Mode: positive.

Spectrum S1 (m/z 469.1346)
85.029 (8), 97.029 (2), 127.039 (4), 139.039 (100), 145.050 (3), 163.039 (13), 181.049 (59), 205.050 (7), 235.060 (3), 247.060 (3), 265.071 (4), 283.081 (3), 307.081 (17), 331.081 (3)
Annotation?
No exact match. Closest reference: Phloridzin, O=C(CCc1ccc(O)cc1)c1c(O)cc(O)cc1OC1OC(CO)C(O)C(O)C1O ([M+H]+ 437.1442), shifted by +31.9898 (+O2). Likely C21H24O12, observed as [M+H]+. Treat the relationship as a lead only. Observed at 3.4 min.
Peaks:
- 85.029 C4H5O2+
- 97.029 C5H5O2+
- 127.039 C6H7O3+
- 139.039 C7H7O3+
- 145.050 C6H9O4+
- 163.039 C9H7O3+
- 181.049 C9H9O4+
- 205.050 C11H9O4+
- 235.060 C12H11O5+
- 247.060 C13H11O5+
- 265.071 C13H13O6+
- 307.081 C15H15O7+
- 331.081 C17H15O7+

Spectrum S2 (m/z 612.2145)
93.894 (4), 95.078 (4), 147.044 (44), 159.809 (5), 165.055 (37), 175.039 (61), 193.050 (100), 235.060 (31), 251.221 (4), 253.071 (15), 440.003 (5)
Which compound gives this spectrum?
Composition C24H38NO17+; not identified further. Likely class: Prenol lipids. Observed at 3.1 min.
Peaks:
- 147.044 C9H7O2+
- 165.055 C9H9O3+
- 175.039 C10H7O3+
- 193.050 C10H9O4+
- 235.060 C12H11O5+
- 253.071 C12H13O6+

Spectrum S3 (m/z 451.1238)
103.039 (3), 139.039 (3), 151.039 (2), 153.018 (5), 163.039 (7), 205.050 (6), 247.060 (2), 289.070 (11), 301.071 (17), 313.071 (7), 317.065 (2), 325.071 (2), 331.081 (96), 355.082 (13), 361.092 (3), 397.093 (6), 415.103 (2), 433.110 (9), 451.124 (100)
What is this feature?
Likely formula C21H22O11 ([M+H]+, ion C21H23O11+). Observed at 2.0 min.
Peaks:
- 153.018 C7H5O4+
- 163.039 C9H7O3+
- 205.050 C11H9O4+
- 301.071 C16H13O6+
- 313.071 C17H13O6+
- 331.081 C17H15O7+
- 355.082 C19H15O7+ (C2H8O4 lost)
- 397.093 C21H17O8+ (3 H2O lost)
- 451.124 C21H23O11+ (precursor)

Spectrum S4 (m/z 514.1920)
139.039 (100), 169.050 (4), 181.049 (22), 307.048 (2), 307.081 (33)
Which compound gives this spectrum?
Likely formula C23H28O12 ([M+NH4]+, ion C23H32NO12+). Likely class: Flavonoids. Observed at 3.3 min.
Peaks:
- 139.039 C7H7O3+
- 169.050 C8H9O4+
- 181.049 C9H9O4+
- 307.081 C15H15O7+

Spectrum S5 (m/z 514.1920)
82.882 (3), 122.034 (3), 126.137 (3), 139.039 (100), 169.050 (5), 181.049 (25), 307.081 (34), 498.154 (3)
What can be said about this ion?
Likely formula C23H28O12 ([M+NH4]+, ion C23H32NO12+). Likely class: Flavonoids. Observed at 2.1 min.
Peaks:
- 139.039 C7H7O3+
- 169.050 C8H9O4+
- 181.049 C9H9O4+
- 307.081 C15H15O7+

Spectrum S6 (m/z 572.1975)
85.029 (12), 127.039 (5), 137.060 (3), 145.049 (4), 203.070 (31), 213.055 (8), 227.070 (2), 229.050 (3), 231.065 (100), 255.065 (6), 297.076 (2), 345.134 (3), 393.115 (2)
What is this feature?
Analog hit: Mulberroside F | OCC1OC(Oc2cc(O)cc(-c3cc4ccc(OC5OC(CO)C(O)C(O)C5O)cc4o3)c2)C(O)C(O)C1O | [M+NH4]+ | delta -12.0000 | -C. Formula C25H30O14, [M+NH4]+. The formula is firmer than the structure. Observed at 3.3 min.
Peaks:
- 85.029 C4H5O2+
- 127.039 C6H7O3+
- 145.049 C6H9O4+
- 203.070 C12H11O3+
- 231.065 C13H11O4+
- 255.065 C15H11O4+
- 297.076 C17H13O5+

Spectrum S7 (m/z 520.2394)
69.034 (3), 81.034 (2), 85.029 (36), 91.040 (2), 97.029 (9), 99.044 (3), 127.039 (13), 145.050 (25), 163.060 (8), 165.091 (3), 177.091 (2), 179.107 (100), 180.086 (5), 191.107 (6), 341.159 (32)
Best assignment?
Likely formula C23H34O12 ([M+NH4]+, ion C23H38NO12+). Likely class: Organooxygen compounds. Observed at 3.3 min.
Peaks:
- 85.029 C4H5O2+
- 97.029 C5H5O2+
- 127.039 C6H7O3+
- 145.050 C6H9O4+
- 163.060 C6H11O5+
- 179.107 C11H15O2+
- 180.086 C6H14NO5+
- 191.107 C12H15O2+
- 341.159 C17H25O7+

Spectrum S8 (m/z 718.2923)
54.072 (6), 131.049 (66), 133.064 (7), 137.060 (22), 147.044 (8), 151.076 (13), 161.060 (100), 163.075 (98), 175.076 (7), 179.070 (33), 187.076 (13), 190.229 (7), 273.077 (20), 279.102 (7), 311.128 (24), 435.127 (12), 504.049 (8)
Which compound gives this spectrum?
Likely formula C32H44O17 ([M+NH4]+, ion C32H48NO17+). Observed at 2.0 min.
Peaks:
- 131.049 C9H7O+
- 133.064 C9H9O+
- 137.060 C8H9O2+
- 147.044 C9H7O2+
- 151.076 C9H11O2+
- 161.060 C10H9O2+
- 163.075 C10H11O2+
- 175.076 C11H11O2+
- 179.070 C10H11O3+
- 187.076 C12H11O2+
- 273.077 C15H13O5+
- 279.102 C18H15O3+
- 311.128 C19H19O4+
Ranked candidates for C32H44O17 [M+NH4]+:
- COc1cc(C=CCOC2OC(CO)C(O)C(O)C2O)ccc1OC(CO)C(O)c1ccc(OC2OC(CO)C(O)C(O)C2O)c(OC)c1 (0.14)
- COc1cc(C=CCO)ccc1OC(CO)C(OC1OC(CO)C(O)C(O)C1O)c1ccc(OC2OC(CO)C(O)C(O)C2O)c(OC)c1 (in silico) (0.03)
- not listed (0.83)

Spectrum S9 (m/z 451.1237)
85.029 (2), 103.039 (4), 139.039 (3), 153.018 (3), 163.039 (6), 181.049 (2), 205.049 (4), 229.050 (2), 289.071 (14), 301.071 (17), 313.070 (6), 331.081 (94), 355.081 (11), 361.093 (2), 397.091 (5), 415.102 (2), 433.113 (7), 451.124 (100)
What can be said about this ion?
Likely formula C21H22O11 ([M+H]+, ion C21H23O11+). Observed at 3.3 min.
Peaks:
- 103.039 C4H7O3+
- 163.039 C9H7O3+
- 205.049 C11H9O4+
- 289.071 C15H13O6+
- 301.071 C16H13O6+
- 331.081 C17H15O7+
- 355.081 C19H15O7+ (C2H8O4 lost)
- 433.113 C21H21O10+ (H2O lost)
- 451.124 C21H23O11+ (precursor)

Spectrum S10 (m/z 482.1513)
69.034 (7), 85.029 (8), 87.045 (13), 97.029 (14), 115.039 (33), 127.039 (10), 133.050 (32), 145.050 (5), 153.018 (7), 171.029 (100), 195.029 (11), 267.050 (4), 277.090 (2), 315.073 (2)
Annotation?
Likely formula C18H24O14 ([M+NH4]+, ion C18H28NO14+). Observed at 2.4 min.
Peaks:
- 69.034 C4H5O+
- 85.029 C4H5O2+
- 87.045 C4H7O2+
- 97.029 C5H5O2+
- 115.039 C5H7O3+
- 127.039 C6H7O3+
- 133.050 C5H9O4+
- 145.050 C6H9O4+
- 153.018 C7H5O4+
- 171.029 C7H7O5+
- 195.029 C9H7O5+

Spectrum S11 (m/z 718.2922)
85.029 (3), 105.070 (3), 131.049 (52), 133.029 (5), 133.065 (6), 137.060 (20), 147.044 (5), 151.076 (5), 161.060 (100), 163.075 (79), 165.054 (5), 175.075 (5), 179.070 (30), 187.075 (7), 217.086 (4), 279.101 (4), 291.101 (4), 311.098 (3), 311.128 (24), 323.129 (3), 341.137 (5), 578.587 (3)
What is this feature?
Likely formula C32H44O17 ([M+NH4]+, ion C32H48NO17+). Observed at 3.4 min.
Peaks:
- 131.049 C9H7O+
- 133.029 C8H5O2+
- 133.065 C9H9O+
- 137.060 C8H9O2+
- 147.044 C9H7O2+
- 151.076 C9H11O2+
- 161.060 C10H9O2+
- 163.075 C10H11O2+
- 165.054 C9H9O3+
- 175.075 C11H11O2+
- 179.070 C10H11O3+
- 187.075 C12H11O2+
- 279.101 C18H15O3+
- 291.101 C19H15O3+
- 311.128 C19H19O4+
Ranked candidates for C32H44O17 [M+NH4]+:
- COc1cc(C=CCOC2OC(CO)C(O)C(O)C2O)ccc1OC(CO)C(O)c1ccc(OC2OC(CO)C(O)C(O)C2O)c(OC)c1 (0.14)
- COc1cc(C=CCO)ccc1OC(CO)C(OC1OC(CO)C(O)C(O)C1O)c1ccc(OC2OC(CO)C(O)C(O)C2O)c(OC)c1 (in silico) (0.03)
- not listed (0.83)

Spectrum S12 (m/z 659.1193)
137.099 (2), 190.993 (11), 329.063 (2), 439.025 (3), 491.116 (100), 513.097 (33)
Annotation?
Not annotated. Observed at 2.0 min.

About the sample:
Organism: Squamellaria kajewskii
Acquired on: Orbitrap Fusion
Setting: botanical garden, adult live plants
Material: leaf
Project: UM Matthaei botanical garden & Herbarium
